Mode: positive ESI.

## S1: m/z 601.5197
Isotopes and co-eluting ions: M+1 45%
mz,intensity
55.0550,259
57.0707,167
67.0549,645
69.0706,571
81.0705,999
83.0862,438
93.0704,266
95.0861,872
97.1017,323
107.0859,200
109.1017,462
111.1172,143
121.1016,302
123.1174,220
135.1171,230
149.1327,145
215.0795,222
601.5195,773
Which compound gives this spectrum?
Ion formula C39H69O4+; adduct and structure open. Confidence 0.99. RT 10.3 min.
Assigned peaks: m/z 55.0550 C4H7+ | m/z 57.0707 C4H9+ | m/z 67.0549 C5H7+ | m/z 69.0706 C5H9+ | m/z 81.0705 C6H9+ | m/z 83.0862 C6H11+ | m/z 93.0704 C7H9+ | m/z 95.0861 C7H11+ | m/z 97.1017 C7H13+ | m/z 107.0859 C8H11+ | m/z 109.1017 C8H13+ | m/z 111.1172 C8H15+ | m/z 121.1016 C9H13+ | m/z 123.1174 C9H15+ | m/z 135.1171 C10H15+ | m/z 149.1327 C11H17+ | m/z 601.5195 precursor

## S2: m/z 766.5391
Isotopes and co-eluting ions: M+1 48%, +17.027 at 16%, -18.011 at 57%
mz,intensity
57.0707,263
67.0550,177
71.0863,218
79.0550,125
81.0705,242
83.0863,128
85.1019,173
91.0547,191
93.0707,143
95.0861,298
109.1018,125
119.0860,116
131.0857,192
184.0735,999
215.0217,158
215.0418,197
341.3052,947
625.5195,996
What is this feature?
Ion formula C43H77NO8P+; adduct and structure open. Likely class: Glycerophospholipids. Confidence 1.00. RT 10.3 min.
Assigned peaks: m/z 57.0707 C4H9+ | m/z 67.0550 C5H7+ | m/z 71.0863 C5H11+ | m/z 79.0550 C6H7+ | m/z 81.0705 C6H9+ | m/z 83.0863 C6H11+ | m/z 85.1019 C6H13+ | m/z 91.0547 C7H7+ | m/z 93.0707 C7H9+ | m/z 95.0861 C7H11+ | m/z 109.1018 C8H13+ | m/z 119.0860 C9H11+ | m/z 131.0857 C10H11+ | m/z 184.0735 C5H15NO4P+ | m/z 341.3052 C21H41O3+

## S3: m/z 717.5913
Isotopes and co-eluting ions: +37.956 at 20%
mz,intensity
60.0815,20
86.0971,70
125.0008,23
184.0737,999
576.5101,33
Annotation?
SM 35:1;O2, C40H81N2O6P, [M+H]+; sphingomyelin by its class-specific fragments. RT 10.3 min.
Assigned peaks: m/z 86.0971 C5H12N+ | m/z 184.0737 C5H15NO4P+

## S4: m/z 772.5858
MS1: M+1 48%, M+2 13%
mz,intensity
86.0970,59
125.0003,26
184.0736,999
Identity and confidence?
Ion formula C43H83NO8P+; adduct and structure open. Likely class: Glycerophospholipids. Confidence 1.00. RT 10.3 min.
Assigned peaks: m/z 86.0970 C5H12N+ | m/z 184.0736 C5H15NO4P+

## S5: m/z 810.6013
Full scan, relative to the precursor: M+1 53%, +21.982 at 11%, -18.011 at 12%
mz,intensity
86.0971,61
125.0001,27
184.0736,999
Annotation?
phosphatidylcholine; PC 38:4; C46H84NO8P; [M+H]+. Only the total of carbons and double bonds is known. RT 10.4 min.
Assigned peaks: m/z 86.0971 C5H12N+ | m/z 184.0736 C5H15NO4P+

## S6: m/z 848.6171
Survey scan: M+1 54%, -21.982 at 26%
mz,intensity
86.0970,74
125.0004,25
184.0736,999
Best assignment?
Ion formula C49H87NO8P+; adduct and structure open. Likely class: Glycerophospholipids. Confidence 0.99. RT 10.4 min.
Assigned peaks: m/z 86.0970 C5H12N+ | m/z 184.0736 C5H15NO4P+

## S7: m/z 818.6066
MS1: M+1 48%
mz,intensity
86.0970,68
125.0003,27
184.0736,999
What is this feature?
Level 3: PC O-40:7 | C48H84NO7P | [M+H]+. RT 10.4 min.
Assigned peaks: m/z 86.0970 C5H12N+ | m/z 184.0736 C5H15NO4P+

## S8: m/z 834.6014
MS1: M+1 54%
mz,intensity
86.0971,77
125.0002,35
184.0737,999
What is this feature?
Lipid PC 40:6 (C48H84NO8P, [M+H]+); chains and positions are not fixed. Confidence 0.98. RT 10.5 min.
Assigned peaks: m/z 86.0971 C5H12N+ | m/z 184.0737 C5H15NO4P+

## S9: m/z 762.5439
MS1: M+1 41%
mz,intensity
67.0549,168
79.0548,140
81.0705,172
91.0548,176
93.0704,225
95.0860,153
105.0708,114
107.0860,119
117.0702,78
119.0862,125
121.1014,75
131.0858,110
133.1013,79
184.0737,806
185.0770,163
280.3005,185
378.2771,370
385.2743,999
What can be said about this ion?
ether phosphatidylcholine; PC O-36:7; C44H76NO7P; [M+H]+. RT 10.5 min.
Assigned peaks: m/z 67.0549 C5H7+ | m/z 79.0548 C6H7+ | m/z 81.0705 C6H9+ | m/z 91.0548 C7H7+ | m/z 93.0704 C7H9+ | m/z 95.0860 C7H11+ | m/z 105.0708 C8H9+ | m/z 107.0860 C8H11+ | m/z 117.0702 C9H9+ | m/z 119.0862 C9H11+ | m/z 121.1014 C9H13+ | m/z 131.0858 C10H11+ | m/z 133.1013 C10H13+ | m/z 184.0737 C5H15NO4P+ | m/z 280.3005 C19H38N+ | m/z 378.2771 C19H41NO4P+

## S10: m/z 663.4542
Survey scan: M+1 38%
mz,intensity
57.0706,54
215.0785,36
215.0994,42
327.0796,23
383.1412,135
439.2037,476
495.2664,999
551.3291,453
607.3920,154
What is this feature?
Level 2: Tris(2,4-di-tert-butylphenyl)phosphate | C42H63O4P | [M+H]+ | CC(C)(C)c1ccc(OP(=O)(Oc2ccc(C(C)(C)C)cc2C(C)(C)C)Oc2ccc(C(C)(C)C)cc2C(C)(C)C)c(C(C)(C)C)c1. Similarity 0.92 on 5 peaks. RT 10.5 min.
Assigned peaks: m/z 383.1412 C22H24O4P+ | m/z 439.2037 C26H32O4P+ | m/z 495.2664 C30H40O4P+ loss of C12H24 | m/z 551.3291 C34H48O4P+ loss of C8H16 | m/z 607.3920 C38H56O4P+ loss of C4H8

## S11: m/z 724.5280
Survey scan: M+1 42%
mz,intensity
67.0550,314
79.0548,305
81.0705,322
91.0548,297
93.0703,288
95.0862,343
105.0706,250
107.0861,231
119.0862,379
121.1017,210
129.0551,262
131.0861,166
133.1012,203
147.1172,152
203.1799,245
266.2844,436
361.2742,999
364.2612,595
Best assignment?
Ion formula C41H75NO7P+; adduct and structure open. Confidence 1.00. RT 10.5 min.
Assigned peaks: m/z 67.0550 C5H7+ | m/z 79.0548 C6H7+ | m/z 81.0705 C6H9+ | m/z 91.0548 C7H7+ | m/z 93.0703 C7H9+ | m/z 95.0862 C7H11+ | m/z 105.0706 C8H9+ | m/z 107.0861 C8H11+ | m/z 119.0862 C9H11+ | m/z 121.1017 C9H13+ | m/z 129.0551 C6H9O3+ | m/z 131.0861 C10H11+ | m/z 133.1012 C10H13+ | m/z 147.1172 C11H15+ | m/z 203.1799 C15H23+ | m/z 266.2844 C18H36N+ | m/z 361.2742 C23H37O3+ | m/z 364.2612 C18H39NO4P+

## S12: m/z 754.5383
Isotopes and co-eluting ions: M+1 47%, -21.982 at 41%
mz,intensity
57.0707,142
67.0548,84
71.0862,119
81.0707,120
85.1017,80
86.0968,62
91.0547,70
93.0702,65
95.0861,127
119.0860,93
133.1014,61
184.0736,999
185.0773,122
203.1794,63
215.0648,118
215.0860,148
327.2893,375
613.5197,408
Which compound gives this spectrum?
Ion formula C42H77NO8P+; adduct and structure open. Likely class: Glycerophospholipids. Confidence 1.00. RT 10.5 min.
Assigned peaks: m/z 57.0707 C4H9+ | m/z 67.0548 C5H7+ | m/z 71.0862 C5H11+ | m/z 81.0707 C6H9+ | m/z 85.1017 C6H13+ | m/z 86.0968 C5H12N+ | m/z 91.0547 C7H7+ | m/z 93.0702 C7H9+ | m/z 95.0861 C7H11+ | m/z 119.0860 C9H11+ | m/z 133.1014 C10H13+ | m/z 184.0736 C5H15NO4P+ | m/z 203.1794 C15H23+ | m/z 215.0860 C17H11+ | m/z 327.2893 C20H39O3+ | m/z 613.5197 C40H69O4+ loss of C2H8NO4P

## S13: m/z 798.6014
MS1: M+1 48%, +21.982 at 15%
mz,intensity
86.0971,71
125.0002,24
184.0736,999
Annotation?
Ion formula probably C45H85NO8P+. RT 10.5 min.
Assigned peaks: m/z 86.0971 C5H12N+ | m/z 184.0736 C5H15NO4P+

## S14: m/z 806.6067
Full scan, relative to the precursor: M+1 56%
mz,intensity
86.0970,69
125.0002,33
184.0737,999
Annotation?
Ion formula C47H85NO7P+; adduct and structure open. Likely class: Glycerophospholipids. Confidence 0.99. RT 10.5 min.
Assigned peaks: m/z 86.0970 C5H12N+ | m/z 184.0737 C5H15NO4P+

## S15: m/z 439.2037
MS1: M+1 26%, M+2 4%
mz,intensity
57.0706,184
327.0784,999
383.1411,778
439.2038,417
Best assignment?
Ion C26H32O4P+, likely [M+H]+ of C26H31O4P; structure open. Confidence 0.98. RT 10.6 min.
Assigned peaks: m/z 57.0706 C4H9+ | m/z 327.0784 C18H16O4P+ loss of C8H16 | m/z 383.1411 C22H24O4P+ loss of C4H8 | m/z 439.2038 precursor
Candidates for C26H31O4P [M+H]+, with the chance of each: bis(4-tert-butylphenyl) phenyl phosphate, CC(C)(C)c1ccc(OP(=O)(Oc2ccccc2)Oc2ccc(C(C)(C)C)cc2)cc1 (0.16) | bis(2-tert-butylphenyl) phenyl phosphate, CC(C)(C)c1ccccc1OP(=O)(Oc1ccccc1)Oc1ccccc1C(C)(C)C (0.15) | (2,4-ditert-butylphenyl) diphenyl phosphate, CC(C)(C)c1ccc(OP(=O)(Oc2ccccc2)Oc2ccccc2)c(C(C)(C)C)c1 (0.05) | bis(3-tert-butylphenyl) phenyl phosphate, CC(C)(C)c1cccc(OP(=O)(Oc2ccccc2)Oc2cccc(C(C)(C)C)c2)c1 (0.03) | none of these (0.61)

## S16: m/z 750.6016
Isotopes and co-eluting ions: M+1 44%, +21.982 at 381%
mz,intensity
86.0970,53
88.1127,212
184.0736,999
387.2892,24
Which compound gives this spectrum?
Formula only (level 4): C41H84NO8P, [M+H]+. RT 10.6 min.
Assigned peaks: m/z 86.0970 C5H12N+ | m/z 88.1127 C5H14N+ | m/z 184.0736 C5H15NO4P+

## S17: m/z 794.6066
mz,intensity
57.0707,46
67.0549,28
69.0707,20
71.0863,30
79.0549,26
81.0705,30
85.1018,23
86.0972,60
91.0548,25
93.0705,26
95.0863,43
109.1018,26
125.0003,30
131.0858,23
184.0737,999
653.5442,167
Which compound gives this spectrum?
Lipid PC O-38:5 (C46H84NO7P, [M+H]+); chains and positions are not fixed. Confidence 0.93. RT 10.6 min.
Assigned peaks: m/z 57.0707 C4H9+ | m/z 86.0972 C5H12N+ | m/z 95.0863 C7H11+ | m/z 184.0737 C5H15NO4P+

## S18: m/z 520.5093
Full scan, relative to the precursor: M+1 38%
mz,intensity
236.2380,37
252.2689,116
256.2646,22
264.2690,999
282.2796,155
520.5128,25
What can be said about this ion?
[M+H-H2O]+ of Cer 18:1;O2/16:0, C34H67NO3 (rule-based lipid annotation). RT 10.7 min.
Assigned peaks: m/z 252.2689 C17H34N+ | m/z 264.2690 C18H34N+ | m/z 282.2796 C18H36NO+ | m/z 520.5128 precursor

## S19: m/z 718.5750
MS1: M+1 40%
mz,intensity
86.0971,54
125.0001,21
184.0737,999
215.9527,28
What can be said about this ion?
ether phosphatidylcholine; PC O-32:1; C40H80NO7P; [M+H]+. Only the total of carbons and double bonds is known. RT 10.7 min.
Assigned peaks: m/z 86.0971 C5H12N+ | m/z 184.0737 C5H15NO4P+

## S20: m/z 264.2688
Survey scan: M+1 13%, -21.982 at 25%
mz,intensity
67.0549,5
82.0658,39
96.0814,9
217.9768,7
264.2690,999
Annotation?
Ion formula C18H34N+; adduct and structure open. Confidence 0.97. RT 10.7 min.
Assigned peaks: m/z 67.0549 C5H7+ loss of C13H27N | m/z 82.0658 C5H8N+ loss of C13H26 | m/z 96.0814 C6H10N+ loss of C12H24 | m/z 264.2690 precursor

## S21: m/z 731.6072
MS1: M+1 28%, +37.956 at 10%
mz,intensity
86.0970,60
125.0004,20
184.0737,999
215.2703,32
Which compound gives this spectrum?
Level 3: SM 36:1;O2 | C41H83N2O6P | [M+H]+. RT 10.7 min.
Assigned peaks: m/z 86.0970 C5H12N+ | m/z 184.0737 C5H15NO4P+

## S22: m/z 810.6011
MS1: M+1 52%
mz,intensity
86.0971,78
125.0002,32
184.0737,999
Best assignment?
phosphatidylcholine; PC 38:4; C46H84NO8P; [M+H]+. Only the total of carbons and double bonds is known. RT 10.8 min.
Assigned peaks: m/z 86.0971 C5H12N+ | m/z 184.0737 C5H15NO4P+

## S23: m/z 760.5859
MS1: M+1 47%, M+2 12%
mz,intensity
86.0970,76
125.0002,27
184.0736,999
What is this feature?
Level 3: PC 34:1 | C42H82NO8P | [M+H]+. RT 10.8 min.
Assigned peaks: m/z 86.0970 C5H12N+ | m/z 184.0736 C5H15NO4P+

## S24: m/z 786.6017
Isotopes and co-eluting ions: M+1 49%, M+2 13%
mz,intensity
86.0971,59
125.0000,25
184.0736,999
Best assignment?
Ion formula C44H85NO8P+; adduct and structure open. Confidence 1.00. RT 10.8 min.
Assigned peaks: m/z 86.0971 C5H12N+ | m/z 184.0736 C5H15NO4P+

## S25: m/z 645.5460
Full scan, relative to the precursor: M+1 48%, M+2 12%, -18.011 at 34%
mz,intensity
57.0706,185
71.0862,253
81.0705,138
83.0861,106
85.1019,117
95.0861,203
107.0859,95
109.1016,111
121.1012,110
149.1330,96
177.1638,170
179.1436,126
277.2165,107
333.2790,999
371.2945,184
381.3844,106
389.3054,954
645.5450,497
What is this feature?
Ion formula probably C41H73O5+. Another ion of the same compound would help confirm this. Confidence 0.76. RT 10.8 min.
Assigned peaks: m/z 57.0706 C4H9+ | m/z 71.0862 C5H11+ | m/z 81.0705 C6H9+ | m/z 83.0861 C6H11+ | m/z 85.1019 C6H13+ | m/z 95.0861 C7H11+ | m/z 107.0859 C8H11+ | m/z 109.1016 C8H13+ | m/z 121.1012 C9H13+ | m/z 149.1330 C11H17+ | m/z 177.1638 C13H21+ | m/z 179.1436 C12H19O+ | m/z 277.2165 C18H29O2+ | m/z 333.2790 C22H37O2+ | m/z 371.2945 C25H39O2+ | m/z 389.3054 C25H41O3+ | m/z 645.5450 precursor

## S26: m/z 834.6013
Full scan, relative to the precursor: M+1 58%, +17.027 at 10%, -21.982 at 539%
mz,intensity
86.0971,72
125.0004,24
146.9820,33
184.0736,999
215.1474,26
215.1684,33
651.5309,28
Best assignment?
Lipid PC 40:6 (C48H84NO8P, [M+H]+); chains and positions are not fixed. Confidence 0.96. RT 10.8 min.
Assigned peaks: m/z 86.0971 C5H12N+ | m/z 184.0736 C5H15NO4P+

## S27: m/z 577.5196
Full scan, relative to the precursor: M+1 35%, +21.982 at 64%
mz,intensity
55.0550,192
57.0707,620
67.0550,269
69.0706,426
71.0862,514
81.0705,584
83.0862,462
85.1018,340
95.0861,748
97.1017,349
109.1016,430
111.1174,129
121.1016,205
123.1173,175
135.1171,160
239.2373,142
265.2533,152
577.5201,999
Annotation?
Ion formula C37H69O4+; adduct and structure open. Likely class: Glycerolipids. Confidence 1.00. RT 10.8 min.
Assigned peaks: m/z 55.0550 C4H7+ | m/z 57.0707 C4H9+ | m/z 67.0550 C5H7+ | m/z 69.0706 C5H9+ | m/z 71.0862 C5H11+ | m/z 81.0705 C6H9+ | m/z 83.0862 C6H11+ | m/z 85.1018 C6H13+ | m/z 95.0861 C7H11+ | m/z 97.1017 C7H13+ | m/z 109.1016 C8H13+ | m/z 111.1174 C8H15+ | m/z 121.1016 C9H13+ | m/z 123.1173 C9H15+ | m/z 135.1171 C10H15+ | m/z 239.2373 C16H31O+ | m/z 265.2533 C18H33O+ | m/z 577.5201 precursor

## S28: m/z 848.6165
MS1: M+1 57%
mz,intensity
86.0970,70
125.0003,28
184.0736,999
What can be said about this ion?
Ion formula C49H87NO8P+; adduct and structure open. Likely class: Glycerophospholipids. Confidence 0.99. RT 10.9 min.
Assigned peaks: m/z 86.0970 C5H12N+ | m/z 184.0736 C5H15NO4P+

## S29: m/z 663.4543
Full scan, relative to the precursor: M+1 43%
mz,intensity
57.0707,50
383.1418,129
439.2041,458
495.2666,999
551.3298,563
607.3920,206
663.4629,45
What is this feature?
Neutral formula C42H63O4P ([M+H]+); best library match Tris(2,4-di-tert-butylphenyl)phosphate, SMILES CC(C)(C)c1ccc(OP(=O)(Oc2ccc(C(C)(C)C)cc2C(C)(C)C)Oc2ccc(C(C)(C)C)cc2C(C)(C)C)c(C(C)(C)C)c1. Class: Organic acids and derivatives / Organic phosphoric acids and derivatives. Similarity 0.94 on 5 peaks. RT 10.9 min.
Assigned peaks: m/z 383.1418 C22H24O4P+ | m/z 439.2041 C26H32O4P+ | m/z 495.2666 C30H40O4P+ loss of C12H24 | m/z 551.3298 C34H48O4P+ loss of C8H16 | m/z 607.3920 C38H56O4P+ loss of C4H8 | m/z 663.4629 precursor

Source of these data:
Source: Danio rerio
MS platform: Thermo Q Exactive HF-X Orbitrap
Sample metadata: material: muscle; method: reversed phase C18, positive/negative switching, lipidomics; time: 4 weeks; genotype: wild type; chromatography: Reversed phase; ACQUITY UPLC BEH C18 (100 x 2.1mm,1.7um)
Project: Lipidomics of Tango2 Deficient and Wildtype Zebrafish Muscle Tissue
